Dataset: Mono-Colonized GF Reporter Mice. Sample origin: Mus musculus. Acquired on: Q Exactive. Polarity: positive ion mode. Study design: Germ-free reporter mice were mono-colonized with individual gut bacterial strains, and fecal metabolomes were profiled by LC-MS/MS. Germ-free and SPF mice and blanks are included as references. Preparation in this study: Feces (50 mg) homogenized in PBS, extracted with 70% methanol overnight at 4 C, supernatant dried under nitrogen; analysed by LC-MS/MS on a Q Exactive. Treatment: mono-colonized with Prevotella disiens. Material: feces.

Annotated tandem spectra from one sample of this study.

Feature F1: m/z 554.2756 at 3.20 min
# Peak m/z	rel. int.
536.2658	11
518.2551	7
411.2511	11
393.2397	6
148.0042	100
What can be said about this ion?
Ion C26H45NNaO8S+, likely [M+Na]+ of C26H45NO8S; structure open. Likely class: Steroids and steroid derivatives.
Peak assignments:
- m/z 148.0042 C2H7NNaO3S+
- m/z 536.2658 C26H43NNaO7S+ (H2O lost)
Possible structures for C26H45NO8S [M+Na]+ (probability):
- CC(CCC(=O)NCCS(=O)(=O)O)C1CCC2C3C(O)C(O)C4CC(O)CCC4(C)C3CC(O)C12C (in silico), p=0.08
- CC(CCC(=O)NCCS(=O)(=O)O)C1CCC2C3C(O)CC4C(O)C(O)CCC4(C)C3CC(O)C12C, p=0.04
- none of these, p=0.88

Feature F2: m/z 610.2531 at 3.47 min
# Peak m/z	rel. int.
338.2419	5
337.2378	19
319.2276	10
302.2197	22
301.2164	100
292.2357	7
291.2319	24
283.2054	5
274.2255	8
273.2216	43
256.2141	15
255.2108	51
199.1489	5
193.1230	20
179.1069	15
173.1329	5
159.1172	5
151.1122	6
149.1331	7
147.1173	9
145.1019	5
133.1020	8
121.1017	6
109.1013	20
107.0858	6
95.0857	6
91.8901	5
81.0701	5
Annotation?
Ion C26H44NO13S+, likely [M+NH4]+ of C26H40O13S; structure open.
Peak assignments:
- m/z 81.0701 C6H9+
- m/z 95.0857 C7H11+
- m/z 107.0858 C8H11+
- m/z 109.1013 C8H13+
- m/z 121.1017 C9H13+
- m/z 133.1020 C10H13+
- m/z 145.1019 C11H13+
- m/z 147.1173 C11H15+
- m/z 149.1331 C11H17+
- m/z 151.1122 C10H15O+
- m/z 159.1172 C12H15+
- m/z 173.1329 C13H17+
- m/z 179.1069 C11H15O2+
- m/z 193.1230 C12H17O2+
- m/z 199.1489 C15H19+
- m/z 255.2108 C19H27+
- m/z 273.2216 C19H29O+
- m/z 283.2054 C20H27O+
- m/z 291.2319 C19H31O2+
- m/z 301.2164 C20H29O2+
- m/z 319.2276 C20H31O3+
- m/z 337.2378 C20H33O4+

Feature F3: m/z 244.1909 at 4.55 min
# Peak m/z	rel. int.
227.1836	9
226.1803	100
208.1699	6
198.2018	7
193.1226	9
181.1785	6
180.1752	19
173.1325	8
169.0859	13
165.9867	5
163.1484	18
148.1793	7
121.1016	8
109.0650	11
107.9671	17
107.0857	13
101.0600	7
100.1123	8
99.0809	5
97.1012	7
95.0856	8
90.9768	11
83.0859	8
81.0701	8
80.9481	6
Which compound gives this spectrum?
Tentative: N-Undecanoylglycine (C13H25NO3, [M+H]+), O=C(CCCCCCCCCC)NCC(=O)O, or a close isomer. The spectrum does not place double bonds or branches.
Peak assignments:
- m/z 81.0701 C6H9+
- m/z 83.0859 C6H11+
- m/z 95.0856 C7H11+
- m/z 97.1012 C7H13+
- m/z 107.0857 C8H11+
- m/z 121.1016 C9H13+
- m/z 163.1484 C12H19+ (CH7NO3 lost)
- m/z 173.1325 C13H17+ (H9NO3 lost)
- m/z 180.1752 C12H22N+ (CH2O2 + H2O lost)
- m/z 226.1803 C13H24NO2+ (H2O lost)

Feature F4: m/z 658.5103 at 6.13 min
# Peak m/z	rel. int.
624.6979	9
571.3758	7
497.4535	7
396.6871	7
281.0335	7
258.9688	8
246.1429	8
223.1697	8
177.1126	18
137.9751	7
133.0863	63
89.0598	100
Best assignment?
Ion C33H72NO11+, likely [M+NH4]+ of C33H68O11; structure open. Likely class: Organooxygen compounds.
Peak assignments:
- m/z 89.0598 C4H9O2+
- m/z 133.0863 C6H13O3+
- m/z 177.1126 C8H17O4+
- m/z 223.1697 C14H23O2+
Possible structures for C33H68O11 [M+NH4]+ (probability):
- C13-Alcohol-10-ethoxylate, CCCCCCCCCCCCCOCCOCCOCCOCCOCCOCCOCCOCCOCCOCCO, p=0.30
- CC(C)CCCCCCCCCCOCCOCCOCCOCCOCCOCCOCCOCCOCCOCCO, p=0.04
- none of these, p=0.66
